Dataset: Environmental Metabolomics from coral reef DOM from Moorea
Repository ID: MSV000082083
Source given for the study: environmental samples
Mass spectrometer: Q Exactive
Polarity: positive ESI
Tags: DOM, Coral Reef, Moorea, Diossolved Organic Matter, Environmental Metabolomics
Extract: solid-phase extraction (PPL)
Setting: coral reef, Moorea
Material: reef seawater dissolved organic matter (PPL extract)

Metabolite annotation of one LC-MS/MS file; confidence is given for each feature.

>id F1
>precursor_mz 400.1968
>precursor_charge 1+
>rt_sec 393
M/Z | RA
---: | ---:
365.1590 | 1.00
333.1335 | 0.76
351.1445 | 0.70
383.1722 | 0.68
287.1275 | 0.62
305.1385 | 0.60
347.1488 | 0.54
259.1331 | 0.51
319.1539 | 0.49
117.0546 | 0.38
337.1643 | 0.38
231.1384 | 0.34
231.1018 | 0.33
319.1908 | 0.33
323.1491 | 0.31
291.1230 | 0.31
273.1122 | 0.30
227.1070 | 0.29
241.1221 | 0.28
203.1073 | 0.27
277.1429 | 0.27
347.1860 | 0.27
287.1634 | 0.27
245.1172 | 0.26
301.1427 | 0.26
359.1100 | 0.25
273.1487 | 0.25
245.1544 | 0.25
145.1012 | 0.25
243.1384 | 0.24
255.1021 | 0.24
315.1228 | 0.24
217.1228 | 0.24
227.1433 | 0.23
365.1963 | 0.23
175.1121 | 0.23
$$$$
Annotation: Likely formula C19H26O8 ([M+NH4]+, ion C19H30NO8+). Estimated probability 0.97.

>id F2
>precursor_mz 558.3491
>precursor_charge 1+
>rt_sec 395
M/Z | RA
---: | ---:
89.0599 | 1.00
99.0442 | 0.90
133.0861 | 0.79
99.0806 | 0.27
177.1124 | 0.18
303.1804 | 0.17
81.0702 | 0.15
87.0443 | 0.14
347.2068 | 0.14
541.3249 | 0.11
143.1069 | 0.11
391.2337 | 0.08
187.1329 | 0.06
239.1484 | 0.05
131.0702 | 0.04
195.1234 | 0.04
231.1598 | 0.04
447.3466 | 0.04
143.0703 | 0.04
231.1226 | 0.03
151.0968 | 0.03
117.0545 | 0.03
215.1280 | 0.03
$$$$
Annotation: Likely formula C25H48O12 ([M+NH4]+, ion C25H52NO12+). Estimated probability 0.99.

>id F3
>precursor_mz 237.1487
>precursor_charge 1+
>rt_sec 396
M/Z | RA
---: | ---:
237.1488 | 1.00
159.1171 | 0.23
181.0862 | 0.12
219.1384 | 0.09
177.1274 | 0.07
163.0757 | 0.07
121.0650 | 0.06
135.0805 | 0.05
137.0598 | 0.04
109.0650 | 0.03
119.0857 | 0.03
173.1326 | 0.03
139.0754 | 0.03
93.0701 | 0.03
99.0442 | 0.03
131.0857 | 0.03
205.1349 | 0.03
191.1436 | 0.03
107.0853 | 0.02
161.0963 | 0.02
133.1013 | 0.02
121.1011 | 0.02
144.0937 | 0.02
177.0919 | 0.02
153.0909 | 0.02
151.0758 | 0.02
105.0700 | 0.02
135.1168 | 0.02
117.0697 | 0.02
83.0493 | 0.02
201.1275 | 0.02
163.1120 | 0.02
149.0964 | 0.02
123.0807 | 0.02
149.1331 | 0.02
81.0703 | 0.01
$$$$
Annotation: Likely formula C14H20O3 ([M+H]+, ion C14H21O3+). Estimated probability 0.90.

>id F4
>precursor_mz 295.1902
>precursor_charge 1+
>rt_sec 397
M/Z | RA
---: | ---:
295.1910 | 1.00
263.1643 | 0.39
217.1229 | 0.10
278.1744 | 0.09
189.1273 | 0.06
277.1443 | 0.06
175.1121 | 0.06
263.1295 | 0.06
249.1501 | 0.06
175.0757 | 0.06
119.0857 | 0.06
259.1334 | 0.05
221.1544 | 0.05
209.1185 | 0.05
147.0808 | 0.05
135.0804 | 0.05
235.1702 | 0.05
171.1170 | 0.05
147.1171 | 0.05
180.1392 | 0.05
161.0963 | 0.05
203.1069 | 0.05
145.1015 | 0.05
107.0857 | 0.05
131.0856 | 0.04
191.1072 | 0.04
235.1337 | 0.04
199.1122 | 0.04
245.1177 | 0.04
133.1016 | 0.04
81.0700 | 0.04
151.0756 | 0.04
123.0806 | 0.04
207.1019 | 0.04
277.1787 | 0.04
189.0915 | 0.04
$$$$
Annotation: Ion formula C17H27O4+; adduct and structure open. Estimated probability 0.98.

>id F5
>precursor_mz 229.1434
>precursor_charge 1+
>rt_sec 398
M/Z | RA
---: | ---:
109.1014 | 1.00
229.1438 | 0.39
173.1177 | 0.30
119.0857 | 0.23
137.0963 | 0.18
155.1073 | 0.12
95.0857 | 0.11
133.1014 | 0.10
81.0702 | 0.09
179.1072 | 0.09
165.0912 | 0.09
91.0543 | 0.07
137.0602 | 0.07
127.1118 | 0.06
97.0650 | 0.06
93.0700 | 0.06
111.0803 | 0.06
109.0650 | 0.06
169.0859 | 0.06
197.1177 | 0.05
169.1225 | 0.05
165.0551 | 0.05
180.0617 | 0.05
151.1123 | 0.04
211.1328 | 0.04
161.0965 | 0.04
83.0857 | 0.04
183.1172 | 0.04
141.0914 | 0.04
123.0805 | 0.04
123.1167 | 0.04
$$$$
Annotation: Likely formula C12H20O4 ([M+H]+, ion C12H21O4+). Estimated probability 0.88.

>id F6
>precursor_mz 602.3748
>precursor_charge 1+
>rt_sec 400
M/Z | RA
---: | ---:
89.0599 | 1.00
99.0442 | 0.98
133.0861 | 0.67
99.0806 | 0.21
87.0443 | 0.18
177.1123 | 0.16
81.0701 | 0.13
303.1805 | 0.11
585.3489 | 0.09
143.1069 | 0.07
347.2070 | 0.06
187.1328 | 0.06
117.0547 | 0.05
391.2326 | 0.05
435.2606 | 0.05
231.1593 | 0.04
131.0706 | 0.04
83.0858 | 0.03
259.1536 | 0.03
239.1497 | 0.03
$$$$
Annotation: Likely formula C27H52O13 ([M+NH4]+, ion C27H56NO13+). Estimated probability 1.00.

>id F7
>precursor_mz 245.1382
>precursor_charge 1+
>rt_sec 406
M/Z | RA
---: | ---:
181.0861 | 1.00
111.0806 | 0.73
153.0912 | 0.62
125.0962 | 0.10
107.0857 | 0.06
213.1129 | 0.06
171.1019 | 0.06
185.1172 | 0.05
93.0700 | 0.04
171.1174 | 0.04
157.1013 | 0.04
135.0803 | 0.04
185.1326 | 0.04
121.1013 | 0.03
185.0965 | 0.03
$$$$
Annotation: Likely formula C12H20O5 ([M+H]+, ion C12H21O5+). Estimated probability 0.91.

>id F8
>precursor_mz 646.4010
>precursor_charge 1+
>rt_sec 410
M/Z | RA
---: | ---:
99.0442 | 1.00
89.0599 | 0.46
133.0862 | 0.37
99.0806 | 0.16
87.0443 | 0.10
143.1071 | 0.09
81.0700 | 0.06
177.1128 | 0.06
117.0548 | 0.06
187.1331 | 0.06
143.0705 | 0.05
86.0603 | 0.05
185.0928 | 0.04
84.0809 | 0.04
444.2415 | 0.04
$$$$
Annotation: Likely formula C29H56O14 ([M+NH4]+, ion C29H60NO14+). Class: Carboxylic acids and derivatives. Estimated probability 0.97.
Candidates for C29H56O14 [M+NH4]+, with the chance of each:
0.21 C#CCOCCOCCOCCOCCOCCOCCOCCOCCOCCOCCOCCOCCOCCO
0.79 other
